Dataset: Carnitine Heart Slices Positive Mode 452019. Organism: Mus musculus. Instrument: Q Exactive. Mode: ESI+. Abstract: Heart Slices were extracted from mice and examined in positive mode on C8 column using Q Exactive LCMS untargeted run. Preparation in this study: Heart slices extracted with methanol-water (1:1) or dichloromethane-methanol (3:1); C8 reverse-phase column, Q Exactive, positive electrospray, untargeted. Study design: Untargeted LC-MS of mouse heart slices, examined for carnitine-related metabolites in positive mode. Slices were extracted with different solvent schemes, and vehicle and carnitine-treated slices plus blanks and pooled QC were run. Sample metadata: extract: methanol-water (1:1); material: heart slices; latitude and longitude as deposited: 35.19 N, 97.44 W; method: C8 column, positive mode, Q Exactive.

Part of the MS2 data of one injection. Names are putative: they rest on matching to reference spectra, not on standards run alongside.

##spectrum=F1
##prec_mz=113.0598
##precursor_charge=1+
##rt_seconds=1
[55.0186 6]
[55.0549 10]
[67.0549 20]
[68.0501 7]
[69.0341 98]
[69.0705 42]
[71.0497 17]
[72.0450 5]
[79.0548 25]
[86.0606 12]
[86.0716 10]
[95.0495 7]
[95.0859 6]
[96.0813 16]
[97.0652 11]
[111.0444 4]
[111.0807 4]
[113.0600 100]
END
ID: Ion formula probably C6H9O2+.
Fragment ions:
- 55.0186 C3H3O+ loss of C3H6O
- 55.0549 C4H7+ loss of C2H2O2
- 67.0549 C5H7+ loss of CH2O2
- 69.0341 C4H5O+ loss of C2H4O
- 69.0705 C5H9+ loss of CO2
- 71.0497 C4H7O+ loss of C2H2O
- 95.0495 C6H7O+ loss of H2O
- 113.0600 C6H9O2+ (precursor)

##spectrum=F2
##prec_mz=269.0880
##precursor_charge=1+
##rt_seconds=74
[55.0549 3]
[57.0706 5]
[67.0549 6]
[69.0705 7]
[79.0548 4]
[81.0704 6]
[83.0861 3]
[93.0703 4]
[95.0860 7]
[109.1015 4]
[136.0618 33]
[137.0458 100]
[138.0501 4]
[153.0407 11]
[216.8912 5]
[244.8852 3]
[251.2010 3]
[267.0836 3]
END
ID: C10H13N4O5+; most likely C10H12N4O5 as [M+H]+. No structure assigned.
Candidates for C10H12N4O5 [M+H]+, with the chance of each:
- Inosine, O=c1nc[nH]c2c1ncn2C1OC(CO)C(O)C1O (40%)
- Allopurinol riboside, OCC1OC(n2ncc3c(O)ncnc32)C(O)C1O (14%)
- not listed (46%)
Fragment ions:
- 57.0706 C4H9+
- 67.0549 C5H7+
- 69.0705 C5H9+
- 81.0704 C6H9+
- 95.0860 C7H11+
- 136.0618 C4H10NO4+
- 137.0458 C5H5N4O+
- 153.0407 C5H5N4O2+

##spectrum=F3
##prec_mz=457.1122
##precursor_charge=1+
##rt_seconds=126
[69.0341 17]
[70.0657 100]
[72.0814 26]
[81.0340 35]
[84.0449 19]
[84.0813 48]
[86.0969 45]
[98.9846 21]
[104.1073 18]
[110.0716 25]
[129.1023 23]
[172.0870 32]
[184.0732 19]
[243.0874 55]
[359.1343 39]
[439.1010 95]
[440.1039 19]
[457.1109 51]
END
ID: [M+H]+ of C17H21N4O9P. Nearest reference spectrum flavin mononucleotide, Cc1cc2nc3c(=O)[nH]c(=O)nc-3n(CC(O)C(O)C(O)COP(=O)(O)O)c2cc1C; the fit is partial, so an isomer is as likely. Compound class: Flavin nucleotides.
Fragment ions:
- 69.0341 C4H5O+
- 70.0657 C4H8N+
- 72.0814 C4H10N+
- 81.0340 C5H5O+
- 84.0813 C5H10N+
- 98.9846 H4O4P+
- 172.0870 C10H10N3+
- 243.0874 C11H15O6+
- 439.1010 C17H20N4O8P+ loss of H2O
- 457.1109 C17H22N4O9P+ (precursor)

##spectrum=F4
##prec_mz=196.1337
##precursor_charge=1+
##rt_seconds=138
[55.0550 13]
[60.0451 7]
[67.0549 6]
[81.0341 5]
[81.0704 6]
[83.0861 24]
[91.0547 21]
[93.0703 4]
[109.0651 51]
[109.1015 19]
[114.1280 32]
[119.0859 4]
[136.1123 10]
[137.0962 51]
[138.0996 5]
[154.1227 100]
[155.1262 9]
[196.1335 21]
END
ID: Composition C11H18NO2+; not identified further.
Fragment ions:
- 55.0550 C4H7+
- 60.0451 C2H6NO+
- 67.0549 C5H7+
- 81.0341 C5H5O+
- 81.0704 C6H9+
- 83.0861 C6H11+
- 91.0547 C7H7+
- 93.0703 C7H9+
- 109.0651 C7H9O+ loss of C4H9NO
- 109.1015 C8H13+ loss of C3H5NO2
- 114.1280 C7H16N+ loss of C4H2O2
- 119.0859 C9H11+ loss of C2H7NO2
- 136.1123 C9H14N+ loss of C2H4O2
- 137.0962 C9H13O+ loss of C2H5NO
- 154.1227 C9H16NO+ loss of C2H2O
- 196.1335 C11H18NO2+ (precursor)

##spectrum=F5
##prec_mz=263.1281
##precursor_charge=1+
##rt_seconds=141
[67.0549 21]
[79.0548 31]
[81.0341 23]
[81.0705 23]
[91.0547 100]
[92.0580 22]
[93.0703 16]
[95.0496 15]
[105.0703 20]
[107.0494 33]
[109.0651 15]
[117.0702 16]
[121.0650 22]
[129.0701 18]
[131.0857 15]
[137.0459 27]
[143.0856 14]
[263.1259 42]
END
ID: Composition C15H19O4+; not identified further.
Fragment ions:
- 67.0549 C5H7+
- 79.0548 C6H7+
- 81.0341 C5H5O+
- 81.0705 C6H9+
- 91.0547 C7H7+
- 93.0703 C7H9+
- 95.0496 C6H7O+
- 105.0703 C8H9+
- 107.0494 C7H7O+
- 109.0651 C7H9O+
- 117.0702 C9H9+
- 121.0650 C8H9O+
- 129.0701 C10H9+
- 131.0857 C10H11+
- 143.0856 C11H11+
- 263.1259 C15H19O4+ (precursor)
